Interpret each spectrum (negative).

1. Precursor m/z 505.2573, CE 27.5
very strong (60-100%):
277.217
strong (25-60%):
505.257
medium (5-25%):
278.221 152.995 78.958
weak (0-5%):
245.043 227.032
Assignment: LPG 18:3, C24H43O9P, [M-H]-; lysophosphatidylglycerol by its class-specific fragments.
Assigned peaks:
  m/z 277.217 C18H29O2-
  m/z 505.257 C24H42O9P- (precursor)

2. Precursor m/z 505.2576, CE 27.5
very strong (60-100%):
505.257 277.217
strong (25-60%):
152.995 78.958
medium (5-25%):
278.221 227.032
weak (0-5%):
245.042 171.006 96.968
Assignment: Fragments are those of a lysophosphatidylglycerol. Mass fits LPG 18:3, C24H43O9P, as [M-H]-.
Assigned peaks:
  m/z 227.032 C6H12O7P-
  m/z 277.217 C18H29O2-
  m/z 505.257 C24H42O9P- (precursor)

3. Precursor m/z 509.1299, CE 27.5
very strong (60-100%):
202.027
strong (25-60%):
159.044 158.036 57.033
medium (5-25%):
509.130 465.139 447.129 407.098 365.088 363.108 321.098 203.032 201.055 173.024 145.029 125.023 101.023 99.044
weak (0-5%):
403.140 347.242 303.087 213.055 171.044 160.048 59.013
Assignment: Composition C23H25O13-; not identified further.
Assigned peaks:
  m/z 201.055 C12H9O3-
  m/z 202.027 C11H6O4-•
  m/z 321.098 C16H17O7-
  m/z 363.108 C18H19O8-
  m/z 365.088 C17H17O9-
  m/z 407.098 C19H19O10-
  m/z 447.129 C22H23O10- loss of CH2O3
  m/z 465.139 C22H25O11- loss of CO2
  m/z 509.130 C23H25O13- (precursor)

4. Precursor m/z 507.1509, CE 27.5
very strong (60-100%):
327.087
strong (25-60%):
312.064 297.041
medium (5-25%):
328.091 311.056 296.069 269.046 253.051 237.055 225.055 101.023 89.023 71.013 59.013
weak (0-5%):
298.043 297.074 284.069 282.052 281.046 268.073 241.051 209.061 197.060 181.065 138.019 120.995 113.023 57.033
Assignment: Ion C24H27O12-, likely [M-H]- of C24H28O12; structure open.
Assigned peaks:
  m/z 197.060 C13H9O2-
  m/z 209.061 C14H9O2-
  m/z 225.055 C14H9O3-
  m/z 237.055 C15H9O3-
  m/z 253.051 C15H9O4-
  m/z 269.046 C15H9O5-
  m/z 281.046 C16H9O5-
  m/z 296.069 C17H12O5-•
  m/z 297.041 C16H9O6-
  m/z 311.056 C17H11O6-
  m/z 312.064 C17H12O6-•
  m/z 327.087 C18H15O6-

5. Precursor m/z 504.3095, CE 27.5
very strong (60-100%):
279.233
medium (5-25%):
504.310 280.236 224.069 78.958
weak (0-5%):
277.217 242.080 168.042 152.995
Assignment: Ion C25H47NO7P-, likely [M-H]- of C25H48NO7P; structure open. Class: Glycerophospholipids.
Ranked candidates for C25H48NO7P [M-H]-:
  0.13 CCCCCC=CCC=CCCCCCCCC(=O)OCC(O)COP(=O)(O)OCCN(C)C (in silico)
  0.13 CCCCCC=CCC=CCCCCCCCC(=O)OC(CO)COP(=O)(O)OCCN(C)C
  0.74 other
Assigned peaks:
  m/z 224.069 C7H15NO5P-
  m/z 277.217 C18H29O2-
  m/z 279.233 C18H31O2-
  m/z 504.310 C25H47NO7P- (precursor)

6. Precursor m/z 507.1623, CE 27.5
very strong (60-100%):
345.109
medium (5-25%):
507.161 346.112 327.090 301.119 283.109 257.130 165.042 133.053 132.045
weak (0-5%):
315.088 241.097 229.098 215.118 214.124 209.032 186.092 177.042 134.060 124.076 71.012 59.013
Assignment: Ion C23H27N2O11-, likely [M-H]- of C23H28N2O11; structure open.
Assigned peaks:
  m/z 133.053 C8H7NO-•
  m/z 134.060 C8H8NO-
  m/z 215.118 C13H15N2O-
  m/z 257.130 C15H17N2O2-
  m/z 283.109 C16H15N2O3-
  m/z 301.119 C16H17N2O4-
  m/z 345.109 C17H17N2O6-
  m/z 507.161 C23H27N2O11- (precursor)

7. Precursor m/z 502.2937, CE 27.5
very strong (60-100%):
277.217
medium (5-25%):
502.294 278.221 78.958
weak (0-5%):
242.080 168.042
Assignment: Ion C25H45NO7P-, likely [M-H]- of C25H46NO7P; structure open.
Ranked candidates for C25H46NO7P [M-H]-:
  0.43 CCC=CCC=CCC=CCCCCCCCC(=O)OCC(O)COP(=O)(O)OCCN(C)C
  0.57 other
Assigned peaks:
  m/z 277.217 C18H29O2-
  m/z 502.294 C25H45NO7P- (precursor)

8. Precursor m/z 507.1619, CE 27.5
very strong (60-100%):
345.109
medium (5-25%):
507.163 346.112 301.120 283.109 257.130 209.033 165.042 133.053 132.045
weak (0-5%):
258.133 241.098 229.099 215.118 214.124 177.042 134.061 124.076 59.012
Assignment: Ion C23H27N2O11-, likely [M-H]- of C23H28N2O11; structure open.
Assigned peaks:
  m/z 133.053 C8H7NO-•
  m/z 215.118 C13H15N2O-
  m/z 257.130 C15H17N2O2-
  m/z 283.109 C16H15N2O3-
  m/z 301.120 C16H17N2O4-
  m/z 345.109 C17H17N2O6-
  m/z 507.163 C23H27N2O11- (precursor)

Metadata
Organism listed for the study: Polygonatum cyrtonema
Mass spectrometer: Q Exactive
Title: Reference metabolome of Polygonatum cyrtonema, several tissues, redundant spectra removed
